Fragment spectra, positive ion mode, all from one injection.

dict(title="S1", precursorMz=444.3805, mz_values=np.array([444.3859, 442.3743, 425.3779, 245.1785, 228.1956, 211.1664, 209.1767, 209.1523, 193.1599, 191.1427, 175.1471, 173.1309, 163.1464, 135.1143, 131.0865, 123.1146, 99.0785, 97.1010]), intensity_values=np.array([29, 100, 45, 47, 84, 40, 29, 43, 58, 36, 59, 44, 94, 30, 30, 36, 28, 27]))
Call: No annotation. RT = 10.2 min

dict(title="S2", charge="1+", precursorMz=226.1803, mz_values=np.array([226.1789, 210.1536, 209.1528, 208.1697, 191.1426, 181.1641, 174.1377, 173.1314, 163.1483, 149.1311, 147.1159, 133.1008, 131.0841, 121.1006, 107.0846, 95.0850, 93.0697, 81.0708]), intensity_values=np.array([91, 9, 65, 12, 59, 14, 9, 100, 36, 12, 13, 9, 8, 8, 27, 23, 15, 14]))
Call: Composition C13H24NO2+; not identified further. RT = 9.8 min.
Annotated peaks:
  m/z 93.0697 C7H9+
  m/z 95.0850 C7H11+
  m/z 107.0846 C8H11+
  m/z 133.1008 C10H13+
  m/z 147.1159 C11H15+
  m/z 173.1314 C13H17+
  m/z 191.1426 C13H19O+
  m/z 208.1697 C13H22NO+
  m/z 209.1528 C13H21O2+
  m/z 226.1789 C13H24NO2+ (precursor)

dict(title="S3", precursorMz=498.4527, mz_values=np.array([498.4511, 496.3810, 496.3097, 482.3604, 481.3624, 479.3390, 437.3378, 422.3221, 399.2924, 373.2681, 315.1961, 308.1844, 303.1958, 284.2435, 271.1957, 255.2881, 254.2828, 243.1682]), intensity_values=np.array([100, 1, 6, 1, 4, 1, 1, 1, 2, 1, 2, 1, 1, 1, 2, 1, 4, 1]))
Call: Unassigned. RT = 10.4 min

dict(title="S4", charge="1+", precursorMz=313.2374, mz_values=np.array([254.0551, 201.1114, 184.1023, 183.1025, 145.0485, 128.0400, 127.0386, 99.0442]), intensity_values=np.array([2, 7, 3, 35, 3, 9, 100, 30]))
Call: C18H33O4+; most likely C18H32O4 as [M+H]+. No structure assigned. RT = 9.4 min.
Annotated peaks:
  m/z 99.0442 C5H7O2+
  m/z 127.0386 C6H7O3+
  m/z 201.1114 C10H17O4+

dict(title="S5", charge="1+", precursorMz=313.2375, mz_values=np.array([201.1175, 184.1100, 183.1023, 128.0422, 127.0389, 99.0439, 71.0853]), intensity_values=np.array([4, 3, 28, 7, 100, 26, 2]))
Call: C18H33O4+; most likely C18H32O4 as [M+H]+. No structure assigned. RT = 9.4 min.
Annotated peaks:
  m/z 99.0439 C5H7O2+
  m/z 127.0389 C6H7O3+
  m/z 183.1023 C10H15O3+

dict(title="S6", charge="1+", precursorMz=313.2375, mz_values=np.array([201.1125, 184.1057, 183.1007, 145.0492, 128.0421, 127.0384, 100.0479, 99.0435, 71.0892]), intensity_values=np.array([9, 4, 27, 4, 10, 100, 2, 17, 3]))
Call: C18H33O4+; most likely C18H32O4 as [M+H]+. No structure assigned. Likely class: Fatty Acyls. RT = 9.5 min.
Annotated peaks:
  m/z 99.0435 C5H7O2+
  m/z 127.0384 C6H7O3+
  m/z 145.0492 C6H9O4+
  m/z 183.1007 C10H15O3+
  m/z 201.1125 C10H17O4+

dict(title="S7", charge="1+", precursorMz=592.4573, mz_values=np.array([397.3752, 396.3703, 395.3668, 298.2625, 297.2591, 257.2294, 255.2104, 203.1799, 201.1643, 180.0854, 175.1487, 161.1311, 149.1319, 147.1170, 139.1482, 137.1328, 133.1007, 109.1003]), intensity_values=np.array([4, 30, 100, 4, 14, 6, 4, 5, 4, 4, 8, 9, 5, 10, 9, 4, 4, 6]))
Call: Level 3: C35H58O6 | [M+NH4]+ | Stigmasterol glucoside or isomer | CCC(C=CC(C)C1CCC2C3CC=C4CC(OC5OC(CO)C(O)C(O)C5O)CCC4(C)C3CCC12C)C(C)C. RT = 10.9 min.
Annotated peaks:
  m/z 109.1003 C8H13+
  m/z 133.1007 C10H13+
  m/z 147.1170 C11H15+
  m/z 180.0854 C6H14NO5+
  m/z 201.1643 C15H21+
  m/z 203.1799 C15H23+
  m/z 255.2104 C19H27+
  m/z 395.3668 C29H47+

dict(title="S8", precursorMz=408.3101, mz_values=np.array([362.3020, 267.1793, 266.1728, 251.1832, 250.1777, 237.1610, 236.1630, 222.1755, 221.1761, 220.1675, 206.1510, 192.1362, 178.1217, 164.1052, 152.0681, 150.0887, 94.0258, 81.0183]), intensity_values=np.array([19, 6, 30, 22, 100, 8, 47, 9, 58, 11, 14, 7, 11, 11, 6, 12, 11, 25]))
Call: Unknown. RT = 10.2 min

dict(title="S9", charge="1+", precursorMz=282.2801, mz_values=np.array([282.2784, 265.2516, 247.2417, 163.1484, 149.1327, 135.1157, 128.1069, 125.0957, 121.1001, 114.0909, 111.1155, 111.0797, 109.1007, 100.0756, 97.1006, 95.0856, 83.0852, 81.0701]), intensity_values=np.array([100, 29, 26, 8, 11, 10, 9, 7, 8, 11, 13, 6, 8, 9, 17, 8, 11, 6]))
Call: Composition C18H36NO+; not identified further. Likely class: Fatty Acyls. RT = 8.3 min.
Annotated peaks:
  m/z 81.0701 C6H9+
  m/z 83.0852 C6H11+
  m/z 95.0856 C7H11+
  m/z 97.1006 C7H13+
  m/z 100.0756 C5H10NO+
  m/z 109.1007 C8H13+
  m/z 111.0797 C7H11O+
  m/z 114.0909 C6H12NO+
  m/z 125.0957 C8H13O+
  m/z 128.1069 C7H14NO+
  m/z 247.2417 C18H31+
  m/z 265.2516 C18H33O+
  m/z 282.2784 C18H36NO+ (precursor)

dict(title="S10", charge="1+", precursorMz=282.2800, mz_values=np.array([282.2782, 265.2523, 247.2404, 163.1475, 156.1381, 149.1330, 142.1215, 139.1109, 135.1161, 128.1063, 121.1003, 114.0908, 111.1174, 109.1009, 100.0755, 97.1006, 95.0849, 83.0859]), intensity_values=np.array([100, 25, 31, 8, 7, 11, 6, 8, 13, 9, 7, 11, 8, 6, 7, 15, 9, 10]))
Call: Composition C18H36NO+; not identified further. RT = 8.4 min.
Annotated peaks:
  m/z 83.0859 C6H11+
  m/z 95.0849 C7H11+
  m/z 97.1006 C7H13+
  m/z 100.0755 C5H10NO+
  m/z 109.1009 C8H13+
  m/z 111.1174 C8H15+
  m/z 114.0908 C6H12NO+
  m/z 128.1063 C7H14NO+
  m/z 139.1109 C9H15O+
  m/z 142.1215 C8H16NO+
  m/z 156.1381 C9H18NO+
  m/z 247.2404 C18H31+
  m/z 265.2523 C18H33O+
  m/z 282.2782 C18H36NO+ (precursor)

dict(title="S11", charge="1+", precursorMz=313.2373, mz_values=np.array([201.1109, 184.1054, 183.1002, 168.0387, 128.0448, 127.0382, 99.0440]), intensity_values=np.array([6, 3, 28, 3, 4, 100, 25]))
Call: C18H33O4+; most likely C18H32O4 as [M+H]+. No structure assigned. Likely class: Fatty Acyls. RT = 9.5 min.
Annotated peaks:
  m/z 99.0440 C5H7O2+
  m/z 127.0382 C6H7O3+
  m/z 201.1109 C10H17O4+

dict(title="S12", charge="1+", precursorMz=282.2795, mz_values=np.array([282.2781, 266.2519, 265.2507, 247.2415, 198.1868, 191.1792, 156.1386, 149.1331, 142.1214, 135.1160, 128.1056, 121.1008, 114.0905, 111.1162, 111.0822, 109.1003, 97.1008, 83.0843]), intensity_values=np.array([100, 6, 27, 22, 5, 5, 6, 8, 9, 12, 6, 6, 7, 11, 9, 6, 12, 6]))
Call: C18H36NO+; most likely C18H35NO as [M+H]+. No structure assigned. RT = 8.4 min.
Annotated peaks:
  m/z 97.1008 C7H13+
  m/z 109.1003 C8H13+
  m/z 111.1162 C8H15+
  m/z 114.0905 C6H12NO+
  m/z 156.1386 C9H18NO+
  m/z 247.2415 C18H31+
  m/z 265.2507 C18H33O+
  m/z 282.2781 C18H36NO+ (precursor)

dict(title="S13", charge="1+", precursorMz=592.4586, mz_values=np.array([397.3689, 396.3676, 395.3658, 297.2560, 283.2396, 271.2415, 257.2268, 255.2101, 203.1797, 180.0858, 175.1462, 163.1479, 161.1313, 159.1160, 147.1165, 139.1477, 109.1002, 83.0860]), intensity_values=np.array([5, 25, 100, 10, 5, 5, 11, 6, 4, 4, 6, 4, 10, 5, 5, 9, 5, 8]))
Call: Formula C35H58O6, ion [M+NH4]+. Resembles Stigmasterol glucoside (CCC(C=CC(C)C1CCC2C3CC=C4CC(OC5OC(CO)C(O)C(O)C5O)CCC4(C)C3CCC12C)C(C)C) but not peak for peak; possibly an isomer. RT = 11.0 min.
Annotated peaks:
  m/z 109.1002 C8H13+
  m/z 147.1165 C11H15+
  m/z 159.1160 C12H15+
  m/z 161.1313 C12H17+
  m/z 180.0858 C6H14NO5+
  m/z 203.1797 C15H23+
  m/z 255.2101 C19H27+
  m/z 257.2268 C19H29+
  m/z 297.2560 C22H33+
  m/z 395.3658 C29H47+

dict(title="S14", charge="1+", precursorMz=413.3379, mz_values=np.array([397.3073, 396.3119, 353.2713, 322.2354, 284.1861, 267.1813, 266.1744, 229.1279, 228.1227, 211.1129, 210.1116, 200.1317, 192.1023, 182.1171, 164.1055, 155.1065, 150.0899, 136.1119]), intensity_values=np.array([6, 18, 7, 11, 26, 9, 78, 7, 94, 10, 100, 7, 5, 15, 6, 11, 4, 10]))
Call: C23H45N2O4+; most likely C23H41NO4 as [M+NH4]+. No structure assigned. RT = 10.0 min.
Annotated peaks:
  m/z 136.1119 C9H14N+
  m/z 155.1065 C9H15O2+
  m/z 182.1171 C10H16NO2+
  m/z 192.1023 C11H14NO2+
  m/z 210.1116 C11H16NO3+
  m/z 228.1227 C11H18NO4+
  m/z 284.1861 C15H26NO4+
  m/z 396.3119 C23H42NO4+
  m/z 397.3073 C22H41N2O4+

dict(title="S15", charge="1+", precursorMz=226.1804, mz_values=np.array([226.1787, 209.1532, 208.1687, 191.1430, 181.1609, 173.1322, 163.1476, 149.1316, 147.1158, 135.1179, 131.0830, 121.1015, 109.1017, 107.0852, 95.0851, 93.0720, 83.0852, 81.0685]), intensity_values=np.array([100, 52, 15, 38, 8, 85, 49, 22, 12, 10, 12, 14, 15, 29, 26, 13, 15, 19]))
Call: Composition C13H24NO2+; not identified further. RT = 9.8 min.
Annotated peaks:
  m/z 83.0852 C6H11+
  m/z 95.0851 C7H11+
  m/z 107.0852 C8H11+
  m/z 109.1017 C8H13+
  m/z 147.1158 C11H15+
  m/z 173.1322 C13H17+
  m/z 191.1430 C13H19O+
  m/z 208.1687 C13H22NO+
  m/z 209.1532 C13H21O2+
  m/z 226.1787 C13H24NO2+ (precursor)

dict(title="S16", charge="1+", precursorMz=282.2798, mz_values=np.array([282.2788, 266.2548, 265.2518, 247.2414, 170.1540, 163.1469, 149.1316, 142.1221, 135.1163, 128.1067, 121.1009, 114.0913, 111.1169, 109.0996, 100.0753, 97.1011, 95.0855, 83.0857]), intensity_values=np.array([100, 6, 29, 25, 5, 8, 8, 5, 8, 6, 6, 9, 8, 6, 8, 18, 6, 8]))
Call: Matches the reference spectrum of FA 18:1 amide: C18H35NO, ion [M+H]+. The chain is known only by its carbons and double bonds. RT = 8.4 min.
Annotated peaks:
  m/z 83.0857 C6H11+
  m/z 95.0855 C7H11+
  m/z 97.1011 C7H13+
  m/z 100.0753 C5H10NO+
  m/z 111.1169 C8H15+
  m/z 114.0913 C6H12NO+
  m/z 128.1067 C7H14NO+
  m/z 142.1221 C8H16NO+
  m/z 170.1540 C10H20NO+
  m/z 247.2414 C18H31+
  m/z 265.2518 C18H33O+
  m/z 282.2788 C18H36NO+ (precursor)

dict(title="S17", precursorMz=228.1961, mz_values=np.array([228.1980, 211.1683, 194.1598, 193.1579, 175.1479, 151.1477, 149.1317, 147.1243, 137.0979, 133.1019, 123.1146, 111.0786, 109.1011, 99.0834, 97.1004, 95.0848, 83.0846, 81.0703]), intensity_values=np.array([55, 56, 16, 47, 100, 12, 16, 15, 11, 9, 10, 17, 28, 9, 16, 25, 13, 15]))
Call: No annotation. RT = 10.3 min

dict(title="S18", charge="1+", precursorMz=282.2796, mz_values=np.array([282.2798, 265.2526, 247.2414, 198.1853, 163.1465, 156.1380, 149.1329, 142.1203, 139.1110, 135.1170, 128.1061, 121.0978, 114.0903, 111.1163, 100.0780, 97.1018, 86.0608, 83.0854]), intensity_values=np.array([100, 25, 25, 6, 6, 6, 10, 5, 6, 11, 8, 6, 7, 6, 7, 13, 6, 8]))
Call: C18H36NO+; most likely C18H35NO as [M+H]+. No structure assigned. RT = 8.4 min.
Annotated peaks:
  m/z 83.0854 C6H11+
  m/z 86.0608 C4H8NO+
  m/z 97.1018 C7H13+
  m/z 111.1163 C8H15+
  m/z 114.0903 C6H12NO+
  m/z 128.1061 C7H14NO+
  m/z 139.1110 C9H15O+
  m/z 156.1380 C9H18NO+
  m/z 198.1853 C12H24NO+
  m/z 247.2414 C18H31+
  m/z 265.2526 C18H33O+
  m/z 282.2798 C18H36NO+ (precursor)

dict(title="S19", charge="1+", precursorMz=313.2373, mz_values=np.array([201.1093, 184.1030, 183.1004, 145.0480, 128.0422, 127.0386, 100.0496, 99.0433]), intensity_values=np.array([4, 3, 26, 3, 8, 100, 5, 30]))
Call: C18H33O4+; most likely C18H32O4 as [M+H]+. No structure assigned. RT = 9.4 min.
Annotated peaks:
  m/z 99.0433 C5H7O2+
  m/z 127.0386 C6H7O3+
  m/z 183.1004 C10H15O3+

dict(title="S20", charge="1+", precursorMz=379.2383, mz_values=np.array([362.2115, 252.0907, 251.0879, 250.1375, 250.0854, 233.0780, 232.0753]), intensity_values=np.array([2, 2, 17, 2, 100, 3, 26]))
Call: Octocrylene, CCCCC(CC)COC(=O)C(C#N)=C(c1ccccc1)c1ccccc1 or a close isomer (C24H27NO2, [M+NH4]+). RT = 9.0 min.
Chance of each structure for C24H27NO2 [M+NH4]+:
  Octocrylene, CCCCC(CC)COC(=O)C(C#N)=C(c1ccccc1)c1ccccc1 (46%)
  something else (54%)
Annotated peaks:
  m/z 250.0854 C16H12NO2+

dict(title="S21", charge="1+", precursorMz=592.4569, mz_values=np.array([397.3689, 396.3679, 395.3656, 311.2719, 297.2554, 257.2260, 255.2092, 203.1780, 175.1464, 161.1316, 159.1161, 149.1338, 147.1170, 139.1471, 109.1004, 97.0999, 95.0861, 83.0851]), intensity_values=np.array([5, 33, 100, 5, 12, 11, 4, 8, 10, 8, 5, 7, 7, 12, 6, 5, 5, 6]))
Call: Stigmasterol glucoside, CCC(C=CC(C)C1CCC2C3CC=C4CC(OC5OC(CO)C(O)C(O)C5O)CCC4(C)C3CCC12C)C(C)C or a close isomer (C35H58O6, [M+NH4]+). RT = 11.0 min.
Chance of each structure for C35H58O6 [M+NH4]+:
  Stigmasterol glucoside, CCC(C=CC(C)C1CCC2C3CC=C4CC(OC5OC(CO)C(O)C(O)C5O)CCC4(C)C3CCC12C)C(C)C (42%)
  something else (58%)
Annotated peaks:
  m/z 83.0851 C6H11+
  m/z 95.0861 C7H11+
  m/z 109.1004 C8H13+
  m/z 139.1471 C10H19+
  m/z 147.1170 C11H15+
  m/z 159.1161 C12H15+
  m/z 161.1316 C12H17+
  m/z 203.1780 C15H23+
  m/z 255.2092 C19H27+
  m/z 257.2260 C19H29+
  m/z 311.2719 C23H35+
  m/z 395.3656 C29H47+

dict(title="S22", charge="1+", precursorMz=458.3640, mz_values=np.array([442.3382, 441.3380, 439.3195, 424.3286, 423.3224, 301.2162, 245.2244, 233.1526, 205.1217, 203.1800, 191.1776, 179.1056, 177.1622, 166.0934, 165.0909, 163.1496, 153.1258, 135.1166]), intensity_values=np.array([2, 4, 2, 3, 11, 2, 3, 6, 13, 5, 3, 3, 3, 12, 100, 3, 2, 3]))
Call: C29H48NO3+; most likely C29H44O3 as [M+NH4]+. No structure assigned. RT = 11.0 min.
Annotated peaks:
  m/z 165.0909 C10H13O2+
  m/z 203.1800 C15H23+
  m/z 205.1217 C13H17O2+
  m/z 233.1526 C15H21O2+
  m/z 441.3380 C29H45O3+

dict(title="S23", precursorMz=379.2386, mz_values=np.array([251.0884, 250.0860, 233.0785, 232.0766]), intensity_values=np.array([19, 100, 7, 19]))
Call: Unknown. RT = 9.0 min

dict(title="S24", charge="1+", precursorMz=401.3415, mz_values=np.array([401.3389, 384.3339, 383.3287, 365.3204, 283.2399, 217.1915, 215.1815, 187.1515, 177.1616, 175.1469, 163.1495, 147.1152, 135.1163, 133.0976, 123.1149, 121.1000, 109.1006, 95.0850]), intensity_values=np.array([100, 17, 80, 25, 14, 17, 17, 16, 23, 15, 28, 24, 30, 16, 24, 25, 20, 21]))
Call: Composition C27H45O2+; not identified further. RT = 9.1 min.
Chance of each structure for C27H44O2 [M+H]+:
  alfacalcidol, C=C1C(=CC=C2CCCC3(C)C2CCC3C(C)CCCC(C)C)CC(O)CC1O (33%)
  25-epoxycholesterol, CC(CCC1OC1(C)C)C1CCC2C3CC=C4CC(O)CCC4(C)C3CCC12C (7%)
  something else (60%)
Annotated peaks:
  m/z 95.0850 C7H11+
  m/z 109.1006 C8H13+
  m/z 175.1469 C13H19+
  m/z 365.3204 C27H41+
  m/z 383.3287 C27H43O+
  m/z 401.3389 C27H45O2+ (precursor)

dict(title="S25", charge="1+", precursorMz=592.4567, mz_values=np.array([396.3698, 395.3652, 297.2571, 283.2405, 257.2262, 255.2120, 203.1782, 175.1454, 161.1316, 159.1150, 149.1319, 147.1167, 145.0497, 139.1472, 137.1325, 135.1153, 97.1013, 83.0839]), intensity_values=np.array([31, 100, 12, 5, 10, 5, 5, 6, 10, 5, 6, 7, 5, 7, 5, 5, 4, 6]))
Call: Stigmasterol glucoside, CCC(C=CC(C)C1CCC2C3CC=C4CC(OC5OC(CO)C(O)C(O)C5O)CCC4(C)C3CCC12C)C(C)C or a close isomer (C35H58O6, [M+NH4]+). RT = 10.9 min.
Chance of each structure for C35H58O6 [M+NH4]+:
  Stigmasterol glucoside, CCC(C=CC(C)C1CCC2C3CC=C4CC(OC5OC(CO)C(O)C(O)C5O)CCC4(C)C3CCC12C)C(C)C (42%)
  something else (58%)
Annotated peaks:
  m/z 97.1013 C7H13+
  m/z 139.1472 C10H19+
  m/z 145.0497 C6H9O4+
  m/z 147.1167 C11H15+
  m/z 161.1316 C12H17+
  m/z 203.1782 C15H23+
  m/z 257.2262 C19H29+
  m/z 283.2405 C21H31+
  m/z 297.2571 C22H33+
  m/z 395.3652 C29H47+

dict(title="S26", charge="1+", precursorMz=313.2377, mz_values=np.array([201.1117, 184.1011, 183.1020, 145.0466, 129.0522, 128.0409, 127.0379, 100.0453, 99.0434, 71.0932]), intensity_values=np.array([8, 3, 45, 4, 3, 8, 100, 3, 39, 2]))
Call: C18H33O4+; most likely C18H32O4 as [M+H]+. No structure assigned. Likely class: Fatty Acyls. RT = 9.5 min.
Annotated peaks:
  m/z 99.0434 C5H7O2+
  m/z 127.0379 C6H7O3+
  m/z 183.1020 C10H15O3+
  m/z 201.1117 C10H17O4+

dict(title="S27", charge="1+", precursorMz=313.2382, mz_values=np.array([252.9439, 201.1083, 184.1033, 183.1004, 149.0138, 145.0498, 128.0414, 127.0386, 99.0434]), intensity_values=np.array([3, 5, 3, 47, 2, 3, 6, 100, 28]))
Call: C18H33O4+; most likely C18H32O4 as [M+H]+. No structure assigned. RT = 9.5 min.
Annotated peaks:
  m/z 99.0434 C5H7O2+
  m/z 127.0386 C6H7O3+
  m/z 183.1004 C10H15O3+

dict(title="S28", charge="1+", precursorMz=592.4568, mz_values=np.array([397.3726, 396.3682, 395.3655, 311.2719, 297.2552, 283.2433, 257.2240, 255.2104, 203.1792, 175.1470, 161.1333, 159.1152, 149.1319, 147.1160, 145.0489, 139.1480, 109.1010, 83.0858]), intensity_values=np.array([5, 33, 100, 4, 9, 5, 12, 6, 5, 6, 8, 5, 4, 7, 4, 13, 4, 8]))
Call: Stigmasterol glucoside, CCC(C=CC(C)C1CCC2C3CC=C4CC(OC5OC(CO)C(O)C(O)C5O)CCC4(C)C3CCC12C)C(C)C or a close isomer (C35H58O6, [M+NH4]+). RT = 11.0 min.
Chance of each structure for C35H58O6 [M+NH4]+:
  Stigmasterol glucoside, CCC(C=CC(C)C1CCC2C3CC=C4CC(OC5OC(CO)C(O)C(O)C5O)CCC4(C)C3CCC12C)C(C)C (42%)
  something else (58%)
Annotated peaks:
  m/z 83.0858 C6H11+
  m/z 139.1480 C10H19+
  m/z 145.0489 C6H9O4+
  m/z 147.1160 C11H15+
  m/z 175.1470 C13H19+
  m/z 203.1792 C15H23+
  m/z 255.2104 C19H27+
  m/z 311.2719 C23H35+
  m/z 395.3655 C29H47+

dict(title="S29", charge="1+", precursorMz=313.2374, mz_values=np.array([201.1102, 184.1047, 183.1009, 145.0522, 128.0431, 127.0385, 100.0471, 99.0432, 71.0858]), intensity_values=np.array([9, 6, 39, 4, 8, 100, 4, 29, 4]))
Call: C18H33O4+; most likely C18H32O4 as [M+H]+. No structure assigned. Likely class: Fatty Acyls. RT = 9.5 min.
Annotated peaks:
  m/z 99.0432 C5H7O2+
  m/z 127.0385 C6H7O3+
  m/z 183.1009 C10H15O3+

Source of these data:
Source given for the study: eudicotyledons
Instrument: Maxis II q-TOF
Preparation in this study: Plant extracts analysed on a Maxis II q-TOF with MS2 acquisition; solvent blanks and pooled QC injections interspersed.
Project: Various plant parts
